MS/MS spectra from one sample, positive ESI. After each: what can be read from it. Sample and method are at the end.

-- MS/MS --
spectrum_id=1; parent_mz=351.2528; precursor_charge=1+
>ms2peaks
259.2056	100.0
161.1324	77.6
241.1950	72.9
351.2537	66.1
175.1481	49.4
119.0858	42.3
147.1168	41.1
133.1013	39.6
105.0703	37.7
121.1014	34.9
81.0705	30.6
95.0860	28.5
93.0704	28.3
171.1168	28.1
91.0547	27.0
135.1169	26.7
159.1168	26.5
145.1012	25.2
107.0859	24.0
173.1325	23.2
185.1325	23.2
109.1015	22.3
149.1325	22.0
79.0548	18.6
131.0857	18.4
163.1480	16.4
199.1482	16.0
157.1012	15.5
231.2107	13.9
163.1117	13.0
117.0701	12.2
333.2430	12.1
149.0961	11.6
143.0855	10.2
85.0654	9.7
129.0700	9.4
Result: The ion is C21H35O4+. (p = 1.00). It comes off at 591 s.
Peak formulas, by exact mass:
  351.2537 = C21H35O4+ precursor
  333.2430 = C21H33O3+ (loss of H2O)
  259.2056 = C18H27O+ (loss of C3H8O3)
  241.1950 = C18H25+
  231.2107 = C17H27+
  185.1325 = C14H17+
  175.1481 = C13H19+
  173.1325 = C13H17+
  171.1168 = C13H15+
  163.1480 = C12H19+
  163.1117 = C11H15O+
  161.1324 = C12H17+
  159.1168 = C12H15+
  157.1012 = C12H13+
  149.1325 = C11H17+
  149.0961 = C10H13O+
  147.1168 = C11H15+
  143.0855 = C11H11+
  135.1169 = C10H15+
  131.0857 = C10H11+
  129.0700 = C10H9+
  119.0858 = C9H11+
  117.0701 = C9H9+
  109.1015 = C8H13+
  107.0859 = C8H11+
  105.0703 = C8H9+
  95.0860 = C7H11+
  93.0704 = C7H9+
  91.0547 = C7H7+
  85.0654 = C5H9O+
  81.0705 = C6H9+
  79.0548 = C6H7+

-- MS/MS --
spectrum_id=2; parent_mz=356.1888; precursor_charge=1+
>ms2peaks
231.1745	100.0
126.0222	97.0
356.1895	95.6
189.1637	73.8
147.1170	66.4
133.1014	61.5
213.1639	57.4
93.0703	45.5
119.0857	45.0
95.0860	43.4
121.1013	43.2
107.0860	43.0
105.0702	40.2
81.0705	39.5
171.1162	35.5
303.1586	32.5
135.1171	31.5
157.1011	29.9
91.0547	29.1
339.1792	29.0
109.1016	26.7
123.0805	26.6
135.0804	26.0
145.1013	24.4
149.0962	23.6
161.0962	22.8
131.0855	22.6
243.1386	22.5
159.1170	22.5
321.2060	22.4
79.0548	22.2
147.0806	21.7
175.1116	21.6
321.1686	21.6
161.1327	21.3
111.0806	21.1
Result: Tentative composition C18H30NO4S+. (p = 0.81). It comes off at 535 s.
Peak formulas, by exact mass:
  356.1895 = C18H30NO4S+ precursor
  243.1386 = C16H19O2+
  231.1745 = C16H23O+
  213.1639 = C16H21+
  189.1637 = C14H21+
  175.1116 = C12H15O+
  161.1327 = C12H17+
  161.0962 = C11H13O+
  159.1170 = C12H15+
  157.1011 = C12H13+
  149.0962 = C10H13O+
  147.1170 = C11H15+
  147.0806 = C10H11O+
  135.1171 = C10H15+
  135.0804 = C9H11O+
  131.0855 = C10H11+
  126.0222 = C2H8NO3S+
  123.0805 = C8H11O+
  119.0857 = C9H11+
  111.0806 = C7H11O+
  109.1016 = C8H13+
  107.0860 = C8H11+
  105.0702 = C8H9+
  95.0860 = C7H11+
  93.0703 = C7H9+
  91.0547 = C7H7+
  81.0705 = C6H9+
  79.0548 = C6H7+

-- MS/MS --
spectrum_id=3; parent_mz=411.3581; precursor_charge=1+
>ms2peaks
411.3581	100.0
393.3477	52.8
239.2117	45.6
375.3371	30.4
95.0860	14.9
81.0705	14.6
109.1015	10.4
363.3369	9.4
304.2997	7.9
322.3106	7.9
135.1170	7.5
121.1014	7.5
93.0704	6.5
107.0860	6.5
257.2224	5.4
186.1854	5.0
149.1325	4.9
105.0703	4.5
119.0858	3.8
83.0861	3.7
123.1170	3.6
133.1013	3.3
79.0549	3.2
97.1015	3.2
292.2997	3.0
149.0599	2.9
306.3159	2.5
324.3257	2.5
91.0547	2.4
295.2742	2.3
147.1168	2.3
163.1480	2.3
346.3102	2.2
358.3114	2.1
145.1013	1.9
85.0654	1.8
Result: The ion is C24H47N2O3+. (p = 0.97). It comes off at 520 s.
Peak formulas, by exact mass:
  411.3581 = C24H47N2O3+ precursor
  393.3477 = C24H45N2O2+ (loss of H2O)
  375.3371 = C24H43N2O+ (loss of 2 H2O)
  358.3114 = C24H40NO+ (loss of 2 H2O + NH3)
  322.3106 = C21H40NO+ (loss of C3H7NO2)
  306.3159 = C21H40N+
  257.2224 = C14H29N2O2+
  239.2117 = C14H27N2O+
  186.1854 = C11H24NO+
  163.1480 = C12H19+
  149.1325 = C11H17+
  149.0599 = C9H9O2+
  147.1168 = C11H15+
  135.1170 = C10H15+
  123.1170 = C9H15+
  119.0858 = C9H11+
  109.1015 = C8H13+
  107.0860 = C8H11+
  105.0703 = C8H9+
  97.1015 = C7H13+
  95.0860 = C7H11+
  93.0704 = C7H9+
  91.0547 = C7H7+
  83.0861 = C6H11+
  81.0705 = C6H9+
  79.0549 = C6H7+

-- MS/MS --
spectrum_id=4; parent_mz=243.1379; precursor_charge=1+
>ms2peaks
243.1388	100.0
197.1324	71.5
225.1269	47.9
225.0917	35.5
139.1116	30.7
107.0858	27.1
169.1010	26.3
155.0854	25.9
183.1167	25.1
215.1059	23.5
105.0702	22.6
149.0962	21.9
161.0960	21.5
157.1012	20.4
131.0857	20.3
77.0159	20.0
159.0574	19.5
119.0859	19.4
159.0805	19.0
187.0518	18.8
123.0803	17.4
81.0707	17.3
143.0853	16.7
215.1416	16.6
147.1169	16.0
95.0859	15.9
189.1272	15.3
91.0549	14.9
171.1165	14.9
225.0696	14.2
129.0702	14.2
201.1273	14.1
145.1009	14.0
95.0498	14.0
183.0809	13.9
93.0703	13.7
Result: The ion is C16H19O2+. (p = 1.00). It comes off at 513 s.
Peak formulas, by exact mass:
  243.1388 = C16H19O2+ precursor
  201.1273 = C14H17O+ (loss of C2H2O)
  197.1324 = C15H17+ (loss of CH2O2)
  189.1272 = C13H17O+ (loss of C3H2O)
  183.1167 = C14H15+ (loss of C2H4O2)
  183.0809 = C13H11O+ (loss of C3H8O)
  171.1165 = C13H15+ (loss of C3H4O2)
  169.1010 = C13H13+ (loss of C3H6O2)
  161.0960 = C11H13O+ (loss of C5H6O)
  159.0805 = C11H11O+ (loss of C5H8O)
  157.1012 = C12H13+ (loss of C4H6O2)
  155.0854 = C12H11+ (loss of C4H8O2)
  149.0962 = C10H13O+ (loss of C6H6O)
  147.1169 = C11H15+ (loss of C5H4O2)
  143.0853 = C11H11+
  139.1116 = C9H15O+
  131.0857 = C10H11+
  129.0702 = C10H9+
  123.0803 = C8H11O+
  119.0859 = C9H11+
  107.0858 = C8H11+
  105.0702 = C8H9+
  95.0859 = C7H11+
  95.0498 = C6H7O+
  93.0703 = C7H9+
  91.0549 = C7H7+
  81.0707 = C6H9+

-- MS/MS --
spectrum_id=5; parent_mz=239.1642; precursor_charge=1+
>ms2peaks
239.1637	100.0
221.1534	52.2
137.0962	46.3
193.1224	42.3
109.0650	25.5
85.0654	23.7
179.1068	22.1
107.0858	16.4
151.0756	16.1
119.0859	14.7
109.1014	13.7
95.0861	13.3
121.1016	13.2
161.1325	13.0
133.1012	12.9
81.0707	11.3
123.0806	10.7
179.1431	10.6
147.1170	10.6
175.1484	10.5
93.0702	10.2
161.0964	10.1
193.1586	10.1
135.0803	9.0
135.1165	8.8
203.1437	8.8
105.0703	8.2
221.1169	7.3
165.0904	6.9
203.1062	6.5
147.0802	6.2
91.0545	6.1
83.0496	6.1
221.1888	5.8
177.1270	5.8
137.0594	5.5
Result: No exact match. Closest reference: 5-hydroxyculmorin, CC1(C)C(O)CCC2(C)C3C(O)CC2(C)C(O)C31 ([M+H-H2O]+ 237.1849), shifted by +1.9793 (+O -CH2). That gives C14H23O3+. Treat the relationship as a lead only. It comes off at 543 s.
Peak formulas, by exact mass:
  239.1637 = C14H23O3+ precursor
  221.1534 = C14H21O2+ (loss of H2O)
  203.1437 = C14H19O+ (loss of 2 H2O)
  193.1586 = C13H21O+ (loss of CH2O2)
  179.1431 = C12H19O+ (loss of C2H4O2)
  179.1068 = C11H15O2+ (loss of C3H8O)
  177.1270 = C12H17O+ (loss of C2H6O2)
  175.1484 = C13H19+ (loss of CH2O2 + H2O)
  161.1325 = C12H17+ (loss of C2H6O3)
  161.0964 = C11H13O+ (loss of C3H10O2)
  151.0756 = C9H11O2+ (loss of C5H12O)
  147.1170 = C11H15+ (loss of C3H8O3)
  137.0962 = C9H13O+
  137.0594 = C8H9O2+
  135.1165 = C10H15+
  135.0803 = C9H11O+
  123.0806 = C8H11O+
  119.0859 = C9H11+
  109.1014 = C8H13+
  109.0650 = C7H9O+
  107.0858 = C8H11+
  105.0703 = C8H9+
  95.0861 = C7H11+
  93.0702 = C7H9+
  91.0545 = C7H7+
  85.0654 = C5H9O+
  83.0496 = C5H7O+
  81.0707 = C6H9+

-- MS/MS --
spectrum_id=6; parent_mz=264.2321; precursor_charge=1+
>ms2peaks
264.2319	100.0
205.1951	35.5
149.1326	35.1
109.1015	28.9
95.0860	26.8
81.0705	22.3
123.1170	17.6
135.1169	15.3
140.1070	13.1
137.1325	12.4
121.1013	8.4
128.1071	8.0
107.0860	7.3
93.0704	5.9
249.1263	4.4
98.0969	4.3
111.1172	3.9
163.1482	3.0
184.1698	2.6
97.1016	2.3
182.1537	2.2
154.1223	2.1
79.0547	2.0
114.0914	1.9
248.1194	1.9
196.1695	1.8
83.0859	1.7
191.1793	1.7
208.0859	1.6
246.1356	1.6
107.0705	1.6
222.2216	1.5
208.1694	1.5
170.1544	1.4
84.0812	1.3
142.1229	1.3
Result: The ion is C17H30NO+. Likely class: Prenol lipids. (p = 1.00). It comes off at 624 s.
Peak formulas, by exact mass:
  264.2319 = C17H30NO+ precursor
  222.2216 = C15H28N+ (loss of C2H2O)
  208.1694 = C13H22NO+ (loss of C4H8)
  205.1951 = C15H25+ (loss of C2H5NO)
  196.1695 = C12H22NO+ (loss of C5H8)
  191.1793 = C14H23+ (loss of C3H7NO)
  184.1698 = C11H22NO+ (loss of C6H8)
  182.1537 = C11H20NO+ (loss of C6H10)
  163.1482 = C12H19+
  154.1223 = C9H16NO+
  149.1326 = C11H17+
  140.1070 = C8H14NO+
  137.1325 = C10H17+
  135.1169 = C10H15+
  128.1071 = C7H14NO+
  123.1170 = C9H15+
  114.0914 = C6H12NO+
  111.1172 = C8H15+
  109.1015 = C8H13+
  107.0860 = C8H11+
  98.0969 = C6H12N+
  97.1016 = C7H13+
  95.0860 = C7H11+
  93.0704 = C7H9+
  83.0859 = C6H11+
  81.0705 = C6H9+
  79.0547 = C6H7+

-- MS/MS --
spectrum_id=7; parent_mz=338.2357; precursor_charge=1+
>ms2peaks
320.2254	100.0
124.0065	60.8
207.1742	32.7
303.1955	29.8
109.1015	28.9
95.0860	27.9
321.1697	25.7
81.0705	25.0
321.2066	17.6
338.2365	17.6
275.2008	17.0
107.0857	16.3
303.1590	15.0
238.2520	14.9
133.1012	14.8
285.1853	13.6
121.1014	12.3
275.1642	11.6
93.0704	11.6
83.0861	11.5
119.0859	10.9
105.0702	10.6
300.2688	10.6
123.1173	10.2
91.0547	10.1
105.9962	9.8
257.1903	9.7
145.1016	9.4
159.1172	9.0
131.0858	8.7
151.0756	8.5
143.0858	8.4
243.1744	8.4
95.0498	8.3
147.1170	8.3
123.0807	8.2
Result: Ion C16H36NO4S+, likely [M+H]+ of C16H35NO4S; structure open. (p = 0.96). It comes off at 568 s.
Structure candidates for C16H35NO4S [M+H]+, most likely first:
  CCCCCCCCCCCCCC(O)C(N)CS(=O)(=O)O (in silico) 0.12
  not listed 0.88
Peak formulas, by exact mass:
  338.2365 = C16H36NO4S+ precursor
  320.2254 = C16H34NO3S+ (loss of H2O)
  207.1742 = C14H23O+
  159.1172 = C12H15+
  151.0756 = C9H11O2+
  147.1170 = C11H15+
  143.0858 = C11H11+
  131.0858 = C10H11+
  124.0065 = C2H6NO3S+
  123.1173 = C9H15+
  123.0807 = C8H11O+
  119.0859 = C9H11+
  109.1015 = C8H13+
  107.0857 = C8H11+
  105.9962 = C2H4NO2S+
  105.0702 = C8H9+
  95.0860 = C7H11+
  95.0498 = C6H7O+
  93.0704 = C7H9+
  91.0547 = C7H7+
  83.0861 = C6H11+
  81.0705 = C6H9+

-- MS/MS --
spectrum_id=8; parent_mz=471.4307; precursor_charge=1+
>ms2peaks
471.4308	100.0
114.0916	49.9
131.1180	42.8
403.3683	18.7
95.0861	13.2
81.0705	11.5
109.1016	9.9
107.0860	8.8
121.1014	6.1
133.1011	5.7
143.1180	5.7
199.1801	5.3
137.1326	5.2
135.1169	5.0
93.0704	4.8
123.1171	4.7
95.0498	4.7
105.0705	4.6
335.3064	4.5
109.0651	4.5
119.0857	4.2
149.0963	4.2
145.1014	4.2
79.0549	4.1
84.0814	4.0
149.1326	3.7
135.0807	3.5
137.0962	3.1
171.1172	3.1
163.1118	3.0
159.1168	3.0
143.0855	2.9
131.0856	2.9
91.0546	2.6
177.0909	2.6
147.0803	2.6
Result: Ion C31H55N2O+, likely [M+H]+ of C31H54N2O; structure open. Likely class: Prenol lipids. (p = 0.94). It comes off at 618 s.
Structure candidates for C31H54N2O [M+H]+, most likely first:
  CC(=O)NCCCCN(CC=C(C)C)CC=C(C)CCC=C(C)CCC=C(C)CCC=C(C)C (in silico) 0.10
  not listed 0.90
Peak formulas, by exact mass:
  471.4308 = C31H55N2O+ precursor
  403.3683 = C26H47N2O+ (loss of C5H8)
  335.3064 = C21H39N2O+
  199.1801 = C11H23N2O+
  171.1172 = C13H15+
  163.1118 = C11H15O+
  159.1168 = C12H15+
  149.1326 = C11H17+
  149.0963 = C10H13O+
  147.0803 = C10H11O+
  143.1180 = C7H15N2O+
  143.0855 = C11H11+
  137.1326 = C10H17+
  137.0962 = C9H13O+
  135.1169 = C10H15+
  135.0807 = C9H11O+
  131.1180 = C6H15N2O+
  131.0856 = C10H11+
  123.1171 = C9H15+
  119.0857 = C9H11+
  114.0916 = C6H12NO+
  109.1016 = C8H13+
  109.0651 = C7H9O+
  107.0860 = C8H11+
  105.0705 = C8H9+
  95.0861 = C7H11+
  95.0498 = C6H7O+
  93.0704 = C7H9+
  91.0546 = C7H7+
  84.0814 = C5H10N+
  81.0705 = C6H9+
  79.0549 = C6H7+

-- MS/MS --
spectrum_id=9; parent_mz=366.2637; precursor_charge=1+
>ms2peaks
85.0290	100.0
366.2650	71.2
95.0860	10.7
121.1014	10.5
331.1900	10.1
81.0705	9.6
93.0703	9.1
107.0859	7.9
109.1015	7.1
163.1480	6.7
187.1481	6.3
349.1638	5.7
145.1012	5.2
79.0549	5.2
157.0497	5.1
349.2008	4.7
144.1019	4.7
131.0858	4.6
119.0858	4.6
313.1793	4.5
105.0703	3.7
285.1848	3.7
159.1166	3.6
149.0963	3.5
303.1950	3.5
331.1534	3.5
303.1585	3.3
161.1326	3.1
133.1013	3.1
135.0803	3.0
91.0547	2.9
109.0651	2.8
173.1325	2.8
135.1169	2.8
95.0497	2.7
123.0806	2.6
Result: The ion is C21H36NO4+. Likely class: Fatty Acyls. (p = 1.00). It comes off at 523 s.
Peak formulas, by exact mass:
  366.2650 = C21H36NO4+ precursor
  187.1481 = C14H19+
  163.1480 = C12H19+
  157.0497 = C7H9O4+
  144.1019 = C7H14NO2+
  131.0858 = C10H11+
  119.0858 = C9H11+
  109.1015 = C8H13+
  107.0859 = C8H11+
  95.0860 = C7H11+
  93.0703 = C7H9+
  85.0290 = C4H5O2+
  81.0705 = C6H9+
  79.0549 = C6H7+

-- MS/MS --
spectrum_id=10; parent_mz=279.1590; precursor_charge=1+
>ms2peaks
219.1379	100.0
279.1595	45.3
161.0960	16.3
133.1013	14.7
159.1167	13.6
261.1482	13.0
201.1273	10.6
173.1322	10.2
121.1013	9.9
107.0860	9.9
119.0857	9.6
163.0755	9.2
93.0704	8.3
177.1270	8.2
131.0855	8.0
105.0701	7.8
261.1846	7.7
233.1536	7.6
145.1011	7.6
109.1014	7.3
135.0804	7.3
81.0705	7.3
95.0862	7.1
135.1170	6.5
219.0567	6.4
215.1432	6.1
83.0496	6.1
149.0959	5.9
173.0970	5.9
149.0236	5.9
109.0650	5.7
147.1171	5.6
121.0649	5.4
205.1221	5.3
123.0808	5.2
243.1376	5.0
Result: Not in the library, but it fragments like a known compound (CC(C(=O)O)=C1CCC2(C)CCC(=O)C(C)C2C1=O) offset by +14.0157 = +CH2. So [M+H]+ of C16H22O4. The scaffold is a hypothesis. It comes off at 541 s.
Peak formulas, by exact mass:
  279.1595 = C16H23O4+ precursor
  233.1536 = C15H21O2+ (loss of CH2O2)
  219.1379 = C14H19O2+ (loss of C2H4O2)
  215.1432 = C15H19O+ (loss of CH2O2 + H2O)
  205.1221 = C13H17O2+ (loss of C3H6O2)
  201.1273 = C14H17O+ (loss of C2H6O3)
  177.1270 = C12H17O+
  173.1322 = C13H17+
  173.0970 = C12H13O+
  161.0960 = C11H13O+
  159.1167 = C12H15+
  149.0959 = C10H13O+
  147.1171 = C11H15+
  135.1170 = C10H15+
  135.0804 = C9H11O+
  131.0855 = C10H11+
  123.0808 = C8H11O+
  121.0649 = C8H9O+
  119.0857 = C9H11+
  109.1014 = C8H13+
  109.0650 = C7H9O+
  107.0860 = C8H11+
  105.0701 = C8H9+
  95.0862 = C7H11+
  93.0704 = C7H9+
  83.0496 = C5H7O+
  81.0705 = C6H9+

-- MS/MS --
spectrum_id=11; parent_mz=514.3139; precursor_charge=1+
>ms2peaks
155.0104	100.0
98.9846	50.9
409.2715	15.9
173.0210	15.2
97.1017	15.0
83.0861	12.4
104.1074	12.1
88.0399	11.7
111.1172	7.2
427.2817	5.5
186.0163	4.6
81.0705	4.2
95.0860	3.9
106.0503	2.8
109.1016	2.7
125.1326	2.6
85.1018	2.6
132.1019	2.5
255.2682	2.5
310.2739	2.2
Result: Ion C23H49NO9P+, likely [M+H]+ of C23H48NO9P; structure open. Likely class: Glycerophospholipids. (p = 0.96). It comes off at 606 s.
Peak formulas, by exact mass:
  409.2715 = C20H42O6P+
  186.0163 = C3H9NO6P+
  173.0210 = C3H10O6P+
  155.0104 = C3H8O5P+
  111.1172 = C8H15+
  104.1074 = C5H14NO+
  98.9846 = H4O4P+
  97.1017 = C7H13+
  88.0399 = C3H6NO2+
  83.0861 = C6H11+
  81.0705 = C6H9+

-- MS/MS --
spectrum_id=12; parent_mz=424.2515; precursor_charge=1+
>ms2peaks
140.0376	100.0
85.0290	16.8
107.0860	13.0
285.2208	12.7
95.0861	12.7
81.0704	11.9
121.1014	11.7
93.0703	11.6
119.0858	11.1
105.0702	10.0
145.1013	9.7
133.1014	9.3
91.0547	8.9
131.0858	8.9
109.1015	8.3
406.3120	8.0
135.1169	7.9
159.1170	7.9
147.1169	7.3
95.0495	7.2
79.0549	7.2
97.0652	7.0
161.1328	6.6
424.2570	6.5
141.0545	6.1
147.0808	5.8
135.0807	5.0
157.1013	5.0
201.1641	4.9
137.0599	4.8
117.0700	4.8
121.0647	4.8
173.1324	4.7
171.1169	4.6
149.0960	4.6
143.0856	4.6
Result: Tentative composition C23H38NO4S+. (p = 0.84). It comes off at 611 s.
Peak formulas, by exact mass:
  424.2570 = C23H38NO4S+ precursor
  201.1641 = C15H21+
  173.1324 = C13H17+
  171.1169 = C13H15+
  161.1328 = C12H17+
  159.1170 = C12H15+
  157.1013 = C12H13+
  149.0960 = C10H13O+
  147.1169 = C11H15+
  147.0808 = C10H11O+
  143.0856 = C11H11+
  141.0545 = C7H9O3+
  140.0376 = C3H10NO3S+
  137.0599 = C8H9O2+
  135.1169 = C10H15+
  135.0807 = C9H11O+
  131.0858 = C10H11+
  121.0647 = C8H9O+
  119.0858 = C9H11+
  117.0700 = C9H9+
  109.1015 = C8H13+
  107.0860 = C8H11+
  105.0702 = C8H9+
  97.0652 = C6H9O+
  95.0861 = C7H11+
  95.0495 = C6H7O+
  93.0703 = C7H9+
  91.0547 = C7H7+
  85.0290 = C4H5O2+
  81.0704 = C6H9+
  79.0549 = C6H7+

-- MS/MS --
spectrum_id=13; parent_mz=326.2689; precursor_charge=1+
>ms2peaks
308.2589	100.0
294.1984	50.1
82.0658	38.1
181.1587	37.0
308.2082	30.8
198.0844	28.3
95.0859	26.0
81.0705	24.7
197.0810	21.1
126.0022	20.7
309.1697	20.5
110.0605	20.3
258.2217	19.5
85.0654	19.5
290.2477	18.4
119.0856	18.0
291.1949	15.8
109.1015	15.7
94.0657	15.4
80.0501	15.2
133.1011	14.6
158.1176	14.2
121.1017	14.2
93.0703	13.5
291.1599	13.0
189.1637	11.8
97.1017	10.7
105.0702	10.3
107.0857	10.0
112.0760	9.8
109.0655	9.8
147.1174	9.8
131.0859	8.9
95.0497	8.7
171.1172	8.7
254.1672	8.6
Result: The ion is C19H36NO3+. (p = 0.99). It comes off at 535 s.
Peak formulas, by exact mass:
  308.2589 = C19H34NO2+ (loss of H2O)
  290.2477 = C19H32NO+ (loss of 2 H2O)
  258.2217 = C18H28N+ (loss of CH8O3)
  181.1587 = C12H21O+
  171.1172 = C13H15+
  158.1176 = C8H16NO2+
  147.1174 = C11H15+
  131.0859 = C10H11+
  119.0856 = C9H11+
  112.0760 = C6H10NO+
  110.0605 = C6H8NO+
  109.1015 = C8H13+
  109.0655 = C7H9O+
  107.0857 = C8H11+
  105.0702 = C8H9+
  97.1017 = C7H13+
  95.0859 = C7H11+
  95.0497 = C6H7O+
  94.0657 = C6H8N+
  93.0703 = C7H9+
  85.0654 = C5H9O+
  82.0658 = C5H8N+
  81.0705 = C6H9+
  80.0501 = C5H6N+

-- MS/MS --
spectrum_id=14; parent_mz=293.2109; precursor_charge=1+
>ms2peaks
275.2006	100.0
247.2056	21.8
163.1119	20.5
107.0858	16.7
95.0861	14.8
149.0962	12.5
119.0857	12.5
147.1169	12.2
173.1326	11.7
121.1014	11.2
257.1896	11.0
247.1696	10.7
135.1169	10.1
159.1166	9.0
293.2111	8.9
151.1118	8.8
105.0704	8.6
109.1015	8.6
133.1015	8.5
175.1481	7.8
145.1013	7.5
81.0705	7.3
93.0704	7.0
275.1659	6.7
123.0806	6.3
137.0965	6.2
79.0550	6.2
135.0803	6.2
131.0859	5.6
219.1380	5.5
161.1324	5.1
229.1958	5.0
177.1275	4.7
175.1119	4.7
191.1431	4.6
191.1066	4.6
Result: The ion is C18H29O3+. (p = 1.00). It comes off at 596 s.
Peak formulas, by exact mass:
  293.2111 = C18H29O3+ precursor
  275.2006 = C18H27O2+ (loss of H2O)
  247.2056 = C17H27O+ (loss of CH2O2)
  247.1696 = C16H23O2+ (loss of C2H6O)
  229.1958 = C17H25+ (loss of CH2O2 + H2O)
  219.1380 = C14H19O2+ (loss of C4H10O)
  191.1431 = C13H19O+
  191.1066 = C12H15O2+
  177.1275 = C12H17O+
  175.1481 = C13H19+
  175.1119 = C12H15O+
  173.1326 = C13H17+
  163.1119 = C11H15O+
  161.1324 = C12H17+
  159.1166 = C12H15+
  151.1118 = C10H15O+
  149.0962 = C10H13O+
  147.1169 = C11H15+
  137.0965 = C9H13O+
  135.1169 = C10H15+
  135.0803 = C9H11O+
  131.0859 = C10H11+
  123.0806 = C8H11O+
  119.0857 = C9H11+
  109.1015 = C8H13+
  107.0858 = C8H11+
  105.0704 = C8H9+
  95.0861 = C7H11+
  93.0704 = C7H9+
  81.0705 = C6H9+
  79.0550 = C6H7+

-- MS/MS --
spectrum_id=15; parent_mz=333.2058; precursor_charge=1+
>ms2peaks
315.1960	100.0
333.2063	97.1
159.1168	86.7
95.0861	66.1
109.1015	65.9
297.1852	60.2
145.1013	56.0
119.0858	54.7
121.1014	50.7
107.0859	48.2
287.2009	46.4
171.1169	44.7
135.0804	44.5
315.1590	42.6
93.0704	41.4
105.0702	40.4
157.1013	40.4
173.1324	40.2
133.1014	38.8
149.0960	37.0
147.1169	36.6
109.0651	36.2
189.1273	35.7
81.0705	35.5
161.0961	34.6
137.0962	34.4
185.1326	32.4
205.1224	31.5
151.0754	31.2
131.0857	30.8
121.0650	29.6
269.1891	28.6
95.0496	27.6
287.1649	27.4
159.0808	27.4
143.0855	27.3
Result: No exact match. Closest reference: 12,15-dihydroxy-7-methyl-8-oxabicyclo[11.3.0]hexadeca-2,10-dien-9-one, CC1CCCC=CC2CC(O)CC2C(O)C=CC(=O)O1 ([M+H-H2O]+ 263.1642), shifted by +70.0419 (+C4H6O). Ion formula C20H29O4+. Treat the relationship as a lead only. It comes off at 527 s.
Peak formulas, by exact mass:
  333.2063 = C20H29O4+ precursor
  315.1960 = C20H27O3+ (loss of H2O)
  297.1852 = C20H25O2+ (loss of 2 H2O)
  287.2009 = C19H27O2+ (loss of CH2O2)
  205.1224 = C13H17O2+
  189.1273 = C13H17O+
  185.1326 = C14H17+
  173.1324 = C13H17+
  171.1169 = C13H15+
  161.0961 = C11H13O+
  159.1168 = C12H15+
  157.1013 = C12H13+
  151.0754 = C9H11O2+
  149.0960 = C10H13O+
  147.1169 = C11H15+
  143.0855 = C11H11+
  137.0962 = C9H13O+
  135.0804 = C9H11O+
  131.0857 = C10H11+
  121.0650 = C8H9O+
  119.0858 = C9H11+
  109.1015 = C8H13+
  107.0859 = C8H11+
  105.0702 = C8H9+
  95.0861 = C7H11+
  95.0496 = C6H7O+
  93.0704 = C7H9+
  81.0705 = C6H9+

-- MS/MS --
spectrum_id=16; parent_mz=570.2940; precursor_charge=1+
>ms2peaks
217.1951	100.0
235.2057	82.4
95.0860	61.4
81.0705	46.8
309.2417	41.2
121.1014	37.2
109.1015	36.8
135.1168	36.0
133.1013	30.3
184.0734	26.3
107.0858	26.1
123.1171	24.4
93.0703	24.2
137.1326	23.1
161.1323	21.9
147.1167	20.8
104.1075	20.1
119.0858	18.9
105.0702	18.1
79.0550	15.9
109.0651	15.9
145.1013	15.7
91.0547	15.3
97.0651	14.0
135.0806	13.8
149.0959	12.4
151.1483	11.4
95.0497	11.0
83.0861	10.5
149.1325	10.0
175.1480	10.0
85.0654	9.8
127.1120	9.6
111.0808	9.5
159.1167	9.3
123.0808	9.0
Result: The ion is C25H48NO11S+. (p = 0.92). It comes off at 570 s.
Peak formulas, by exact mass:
  235.2057 = C16H27O+
  217.1951 = C16H25+
  184.0734 = C9H12O4+•
  175.1480 = C13H19+
  161.1323 = C12H17+
  159.1167 = C12H15+
  151.1483 = C11H19+
  149.1325 = C11H17+
  149.0959 = C10H13O+
  147.1167 = C11H15+
  137.1326 = C10H17+
  135.1168 = C10H15+
  135.0806 = C9H11O+
  127.1120 = C8H15O+
  123.1171 = C9H15+
  123.0808 = C8H11O+
  119.0858 = C9H11+
  111.0808 = C7H11O+
  109.1015 = C8H13+
  109.0651 = C7H9O+
  107.0858 = C8H11+
  105.0702 = C8H9+
  97.0651 = C6H9O+
  95.0860 = C7H11+
  95.0497 = C6H7O+
  93.0703 = C7H9+
  91.0547 = C7H7+
  85.0654 = C5H9O+
  83.0861 = C6H11+
  81.0705 = C6H9+
  79.0550 = C6H7+

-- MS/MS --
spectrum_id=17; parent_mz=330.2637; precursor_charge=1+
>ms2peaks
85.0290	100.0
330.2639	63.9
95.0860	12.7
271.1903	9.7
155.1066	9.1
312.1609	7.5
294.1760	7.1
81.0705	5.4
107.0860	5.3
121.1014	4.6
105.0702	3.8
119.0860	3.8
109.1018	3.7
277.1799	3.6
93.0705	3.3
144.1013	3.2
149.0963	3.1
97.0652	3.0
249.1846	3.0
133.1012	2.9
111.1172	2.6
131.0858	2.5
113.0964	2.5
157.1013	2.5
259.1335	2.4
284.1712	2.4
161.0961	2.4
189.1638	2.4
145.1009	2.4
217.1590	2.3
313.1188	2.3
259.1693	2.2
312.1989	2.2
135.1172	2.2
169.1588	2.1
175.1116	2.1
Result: Level 3: CAR 11:0 | C18H35NO4 | [M+H]+. It comes off at 506 s.
Peak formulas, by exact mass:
  330.2639 = C18H36NO4+ precursor
  271.1903 = C15H27O4+ (loss of C3H9N)
  155.1066 = C9H15O2+
  107.0860 = C8H11+
  95.0860 = C7H11+
  85.0290 = C4H5O2+
  81.0705 = C6H9+

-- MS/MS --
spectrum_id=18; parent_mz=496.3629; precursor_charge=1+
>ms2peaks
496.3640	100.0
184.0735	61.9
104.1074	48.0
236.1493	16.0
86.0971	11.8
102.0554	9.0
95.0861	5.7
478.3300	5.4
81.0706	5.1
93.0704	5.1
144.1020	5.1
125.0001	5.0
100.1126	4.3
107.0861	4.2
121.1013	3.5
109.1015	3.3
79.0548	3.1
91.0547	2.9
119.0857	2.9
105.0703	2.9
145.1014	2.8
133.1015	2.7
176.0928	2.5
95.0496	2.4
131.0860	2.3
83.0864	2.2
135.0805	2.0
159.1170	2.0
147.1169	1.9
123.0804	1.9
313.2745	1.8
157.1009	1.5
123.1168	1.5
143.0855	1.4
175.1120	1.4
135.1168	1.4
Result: lyso-DGTS or lyso-DGTA betaine lipid; LDGTS 18:3; C28H49NO6; [M+H]+. It comes off at 597 s.
Peak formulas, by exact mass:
  496.3640 = C28H50NO6+ precursor
  236.1493 = C10H22NO5+
  144.1020 = C7H14NO2+
  119.0857 = C9H11+
  109.1015 = C8H13+
  107.0861 = C8H11+
  105.0703 = C8H9+
  102.0554 = C4H8NO2+
  100.1126 = C6H14N+
  95.0861 = C7H11+
  93.0704 = C7H9+
  91.0547 = C7H7+
  81.0706 = C6H9+
  79.0548 = C6H7+

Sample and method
Source given for the study: environmental samples
MS platform: Q Exactive
Preparation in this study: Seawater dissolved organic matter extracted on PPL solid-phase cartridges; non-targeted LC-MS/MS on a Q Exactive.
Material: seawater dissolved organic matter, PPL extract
Extract: PPL solid-phase extraction
Setting: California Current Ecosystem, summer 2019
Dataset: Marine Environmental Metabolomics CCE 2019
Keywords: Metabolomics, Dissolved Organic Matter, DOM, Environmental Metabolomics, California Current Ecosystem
